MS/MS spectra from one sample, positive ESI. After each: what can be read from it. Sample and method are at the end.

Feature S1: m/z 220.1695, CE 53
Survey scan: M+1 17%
strong (>30%): 105.0700 [C8H9+ (C6H13NO lost)] 162.1278 [C11H16N+ (C3H6O lost)]
medium (5-30%): 58.0654 [C3H8N+ (C11H14O lost)] 59.0495 [C3H7O+ (C11H15N lost)] 73.0650 [C4H9O+ (C10H13N lost)] 79.0544 [C6H7+ (C8H15NO lost)] 95.0492 [C6H7O+ (C8H15N lost)] 103.0542 [C8H7+ (C6H15NO lost)] 162.0582 220.1702 [C14H22NO+ precursor]
Result: C14H22NO+; most likely C14H21NO as [M+H]+. No structure assigned. Class: Benzene and substituted derivatives. tR 4.0 min.
Possible structures for C14H21NO [M+H]+ (probability): 2,6-dimethyl-4-(2-phenylethyl)morpholine, CC1CN(CCc2ccccc2)CC(C)O1 0.13 | something else 0.87

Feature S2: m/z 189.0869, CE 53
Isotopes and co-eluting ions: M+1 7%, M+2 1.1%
strong (>30%): 84.0445 [C4H6NO+ (C3H7NO3 lost)] 130.0501 [C5H8NO3+ (C2H5NO lost)]
medium (5-30%): 56.0499 [C3H6N+ (C4H7NO4 lost)] 58.9954 148.0428 172.0603 [C7H10NO4+ (NH3 lost)]
weak (<5%): 85.0107
Result: [M+H]+, C7H12N2O4, OC(=N)CCC(N=C(C)O)C(=O)O, Aceglutamide [level 2]. Belongs to Carboxylic acids and derivatives. tR 4.7 min.

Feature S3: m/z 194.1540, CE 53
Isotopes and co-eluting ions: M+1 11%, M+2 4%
strong (>30%): 105.0700 [C8H9+ (C4H11NO lost)] 110.0350 153.0410
medium (5-30%): 55.0294 79.0544 [C6H7+ (C6H13NO lost)] 95.0494 [C6H7O+ (C6H13N lost)] 103.0544 [C8H7+ (C4H13NO lost)] 122.0968 [C8H12N+ (C4H8O lost)] 154.0252 194.1547 [C12H20NO+ precursor]
Result: C12H20NO+; most likely C12H19NO as [M+H]+. No structure assigned. Class: Benzene and substituted derivatives. tR 5.0 min.
Possible structures for C12H19NO [M+H]+ (probability): 2-methyl-2-(2-phenylethylamino)propan-1-ol, CC(C)(CO)NCCc1ccccc1 (in silico) 0.17 | something else 0.83

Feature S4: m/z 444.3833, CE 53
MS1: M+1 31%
strong (>30%): 444.3839 [C29H50NO2+ precursor]
medium (5-30%): 55.0547 [C4H7+] 67.0542 [C5H7+] 81.0699 [C6H9+] 91.0541 [C7H7+] 92.0032 105.0701 [C8H9+] 260.2018 [C17H26NO+ (C12H24O lost)] 426.3723 [C29H48NO+ (H2O lost)]
weak (<5%): 222.2198
Result: Ion formula C29H50NO2+; adduct and structure open. tR 4.3 min.

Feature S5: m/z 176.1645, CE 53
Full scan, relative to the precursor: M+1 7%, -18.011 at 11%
strong (>30%): 60.0811 [C3H10N+ (C6H12O2 lost)] 104.1071 [C5H14NO+ (C4H8O lost)] 176.1644 [C9H22NO2+ precursor]
medium (5-30%): 92.0038
weak (<5%): 58.0654 129.1049
Result: Ion formula C9H22NO2+; adduct and structure open. tR 4.9 min.
Possible structures for C9H22NO2 [M]+ (probability): 2-(1-hydroxybutoxy)ethyl-trimethylazanium, CCCC(O)OCC[N+](C)(C)C 0.18 | CC(C)(CO)OCC[N+](C)(C)C (in silico) 0.05 | something else 0.77

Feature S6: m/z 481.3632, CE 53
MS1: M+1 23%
strong (>30%): 463.3525 [C27H47N2O4+ (H2O lost)] 481.3640 [C27H49N2O5+ precursor]
medium (5-30%): 92.0020 94.0654 [C6H8N+] 109.0764 [C6H9N2+] 121.0766 [C7H9N2+] 123.0920 [C7H11N2+] 191.1544 [C12H19N2+] 237.1606 [C13H21N2O2+] 445.3425 [C27H45N2O3+ (2 H2O lost)]
Result: Ion C27H49N2O5+; neutral C27H48N2O5, RDBE 5; structure open. tR 4.2 min.

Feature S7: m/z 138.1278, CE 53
strong (>30%): 121.1014 [C9H13+ (NH3 lost)] 138.1280 [C9H16N+ precursor]
medium (5-30%): 79.0544 [C6H7+ (C3H9N lost)] 82.0650 [C5H8N+ (C4H8 lost)] 91.0543 92.0052 93.0699 [C7H9+ (C2H7N lost)] 95.0491 95.0730 111.0383
Result: Ion formula C9H16N+; adduct and structure open. tR 4.9 min.

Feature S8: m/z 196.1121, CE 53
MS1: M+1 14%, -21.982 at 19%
strong (>30%): 196.1123 [C14H14N+ precursor]
medium (5-30%): 115.0539 [C9H7+ (C5H7N lost)] 141.0701 [C11H9+ (C3H5N lost)] 167.0730 [C12H9N+•] 168.0810 [C12H10N+ (C2H4 lost)] 180.0816 [C13H10N+ (CH4 lost)]
weak (<5%): 58.0816 63.0954 92.0025 128.0618 [C10H8+•]
Result: Ion formula C14H14N+; adduct and structure open. tR 4.1 min.

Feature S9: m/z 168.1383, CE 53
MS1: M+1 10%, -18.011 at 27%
strong (>30%): 70.0653 [C4H8N+ (C6H10O lost)] 110.0966 [C7H12N+ (C3H6O lost)]
medium (5-30%): 150.0552 168.1386 [C10H18NO+ precursor]
weak (<5%): 67.0545 94.0652
Result: Ion formula C10H18NO+; adduct and structure open. tR 4.8 min.

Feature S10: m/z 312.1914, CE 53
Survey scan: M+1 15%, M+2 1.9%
strong (>30%): 70.0653 [C4H8N+] 110.0966 [C7H12N+] 312.1917 [C15H26N3O4+ precursor]
medium (5-30%): 72.0807 [C4H10N+] 92.0026 167.1183 [C9H15N2O+ (C6H11NO3 lost)] 169.1337 [C9H17N2O+ (C6H9NO3 lost)] 215.1396 [C10H19N2O3+ (C5H7NO lost)]
weak (<5%): 55.0546 [C4H7+] 164.1962
Result: Ion formula probably C15H26N3O4+. tR 4.2 min.
Possible structures for C15H25N3O4 [M+H]+ (probability): Pro-Pro-Val, CC(C)C(NC(=O)C1CCCN1C(=O)C1CCCN1)C(=O)O 0.21 | something else 0.79

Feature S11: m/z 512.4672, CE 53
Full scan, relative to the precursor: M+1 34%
strong (>30%): 85.0285 [C4H5O2+] 512.4683 [C31H62NO4+ precursor]
medium (5-30%): 60.0812 [C3H10N+] 84.0810 [C5H10N+]
weak (<5%): 56.9403 57.0339 57.0701 92.0030 144.1028
Result: Ion formula C31H62NO4+; adduct and structure open. Class: Fatty Acyls. tR 5.0 min.

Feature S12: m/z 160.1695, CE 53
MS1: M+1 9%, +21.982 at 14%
strong (>30%): 71.0856 [C5H11+ (C4H11NO lost)] 88.1122 [C5H14N+ (C4H8O lost)] 160.1700 [C9H22NO+ precursor]
medium (5-30%): 55.0545 [C4H7+ (C5H15NO lost)] 72.0808 [C4H10N+ (C5H12O lost)] 73.0649 [C4H9O+ (C5H13N lost)] 73.0842 82.0935 92.0246 119.0355
Result: C9H22NO+; most likely C9H21NO as [M+H]+. No structure assigned. tR 4.5 min.
Possible structures for C9H21NO [M+H]+ (probability): CCCC(C)NC(C)(C)CO (in silico) 0.16 | 2-methyl-2-(2-methylbutylamino)propan-1-ol, CCC(C)CNC(C)(C)CO 0.10 | 2-methyl-2-(3-methylbutylamino)propan-1-ol, CC(C)CCNC(C)(C)CO 0.08 | 2-methyl-2-(pentylamino)propan-1-ol, CCCCCNC(C)(C)CO 0.07 | something else 0.59

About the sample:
Organism: Mus musculus
MS platform: Thermo Q Exactive Orbitrap
Treatment: intracerebroventricular leptin
Material: duodenum intestinal content
Time: 4 h after injection
Dose: 3 µg per mouse
This injection: treatment group: Leptin; sample source: Intestinal content
Title: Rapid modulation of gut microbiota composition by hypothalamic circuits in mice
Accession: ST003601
